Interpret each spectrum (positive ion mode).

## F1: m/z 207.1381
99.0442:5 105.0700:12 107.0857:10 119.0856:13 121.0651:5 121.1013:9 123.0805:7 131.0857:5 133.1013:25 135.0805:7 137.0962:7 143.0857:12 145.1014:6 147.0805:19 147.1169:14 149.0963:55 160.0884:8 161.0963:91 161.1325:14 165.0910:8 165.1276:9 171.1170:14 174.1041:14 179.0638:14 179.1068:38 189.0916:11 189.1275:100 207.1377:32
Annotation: C13H19O2+; most likely C13H18O2 as [M+H]+. No structure assigned. Estimated probability 0.89. Elutes at 6.3 min.
Annotated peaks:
  207.1377 precursor
  189.1275 C13H17O+ (H2O lost)
  179.1068 C11H15O2+ (C2H4 lost)
  174.1041 C12H14O+•
  171.1170 C13H15+ (2 H2O lost)
  165.1276 C11H17O+ (C2H2O lost)
  165.0910 C10H13O2+ (C3H6 lost)
  161.1325 C12H17+ (CH2O2 lost)
  161.0963 C11H13O+ (C2H6O lost)
  149.0963 C10H13O+ (C3H6O lost)
  147.1169 C11H15+ (C2H4O2 lost)
  147.0805 C10H11O+ (C3H8O lost)
  145.1014 C11H13+ (C2H6O2 lost)
  143.0857 C11H11+ (C2H8O2 lost)
  137.0962 C9H13O+ (C4H6O lost)
  135.0805 C9H11O+ (C4H8O lost)
  133.1013 C10H13+ (C3H6O2 lost)
  131.0857 C10H11+ (C3H8O2 lost)
  123.0805 C8H11O+ (C5H8O lost)
  121.0651 C8H9O+ (C5H10O lost)
  119.0856 C9H11+ (C4H8O2 lost)
  107.0857 C8H11+ (C5H8O2 lost)
  105.0700 C8H9+ (C5H10O2 lost)
  99.0442 C5H7O2+ (C8H12 lost)

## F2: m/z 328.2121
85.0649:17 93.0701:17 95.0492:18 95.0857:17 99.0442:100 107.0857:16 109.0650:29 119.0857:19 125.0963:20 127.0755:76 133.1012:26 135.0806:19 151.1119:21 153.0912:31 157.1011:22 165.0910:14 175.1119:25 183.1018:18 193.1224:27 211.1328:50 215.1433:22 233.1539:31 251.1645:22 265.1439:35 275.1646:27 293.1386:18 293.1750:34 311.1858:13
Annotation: Composition C17H30NO5+; not identified further. Estimated probability 1.00. Elutes at 6.3 min.
Annotated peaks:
  311.1858 C17H27O5+ (NH3 lost)
  293.1750 C17H25O4+ (H2O + NH3 lost)
  275.1646 C17H23O3+ (2 H2O + NH3 lost)
  265.1439 C15H21O4+ (C2H9NO lost)
  251.1645 C15H23O3+ (C2H7NO2 lost)
  233.1539 C15H21O2+ (C2H9NO3 lost)
  215.1433 C15H19O+ (C2H11NO4 lost)
  211.1328 C12H19O3+ (C5H11NO2 lost)
  193.1224 C12H17O2+ (C5H13NO3 lost)
  183.1018 C10H15O3+ (C7H15NO2 lost)
  175.1119 C12H15O+ (C5H15NO4 lost)
  165.0910 C10H13O2+ (C7H17NO3 lost)
  157.1011 C12H13+ (C5H17NO5 lost)
  153.0912 C9H13O2+ (C8H17NO3 lost)
  151.1119 C10H15O+ (C7H15NO4 lost)
  135.0806 C9H11O+ (C8H19NO4 lost)
  133.1012 C10H13+ (C7H17NO5 lost)
  127.0755 C7H11O2+
  125.0963 C8H13O+
  119.0857 C9H11+
  109.0650 C7H9O+
  107.0857 C8H11+
  99.0442 C5H7O2+
  95.0857 C7H11+
  95.0492 C6H7O+
  93.0701 C7H9+
  85.0649 C5H9O+

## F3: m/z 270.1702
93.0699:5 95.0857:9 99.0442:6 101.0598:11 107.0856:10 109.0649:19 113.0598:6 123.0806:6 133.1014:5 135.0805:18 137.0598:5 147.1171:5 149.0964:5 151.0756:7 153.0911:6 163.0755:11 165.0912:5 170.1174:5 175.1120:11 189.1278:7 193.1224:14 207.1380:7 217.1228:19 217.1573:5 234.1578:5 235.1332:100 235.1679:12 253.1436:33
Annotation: Composition C14H24NO4+; not identified further. Estimated probability 1.00. Elutes at 6.3 min.
Annotated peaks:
  253.1436 C14H21O4+ (NH3 lost)
  235.1332 C14H19O3+ (H2O + NH3 lost)
  217.1228 C14H17O2+ (2 H2O + NH3 lost)
  207.1380 C13H19O2+ (CH5NO2 lost)
  193.1224 C12H17O2+ (C2H7NO2 lost)
  189.1278 C13H17O+ (CH7NO3 lost)
  175.1120 C12H15O+ (C2H9NO3 lost)
  170.1174 C9H16NO2+ (C5H8O2 lost)
  165.0912 C10H13O2+ (C4H11NO2 lost)
  153.0911 C9H13O2+ (C5H11NO2 lost)
  151.0756 C9H11O2+ (C5H13NO2 lost)
  149.0964 C10H13O+ (C4H11NO3 lost)
  147.1171 C11H15+ (C3H9NO4 lost)
  137.0598 C8H9O2+ (C6H15NO2 lost)
  135.0805 C9H11O+ (C5H13NO3 lost)
  133.1014 C10H13+ (C4H11NO4 lost)
  123.0806 C8H11O+ (C6H13NO3 lost)
  113.0598 C6H9O2+ (C8H15NO2 lost)
  109.0649 C7H9O+ (C7H15NO3 lost)
  107.0856 C8H11+ (C6H13NO4 lost)
  101.0598 C5H9O2+ (C9H15NO2 lost)
  99.0442 C5H7O2+ (C9H17NO2 lost)
  95.0857 C7H11+ (C7H13NO4 lost)
  93.0699 C7H9+ (C7H15NO4 lost)

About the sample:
Source given for the study: environmental samples
Acquired on: Q Exactive
Study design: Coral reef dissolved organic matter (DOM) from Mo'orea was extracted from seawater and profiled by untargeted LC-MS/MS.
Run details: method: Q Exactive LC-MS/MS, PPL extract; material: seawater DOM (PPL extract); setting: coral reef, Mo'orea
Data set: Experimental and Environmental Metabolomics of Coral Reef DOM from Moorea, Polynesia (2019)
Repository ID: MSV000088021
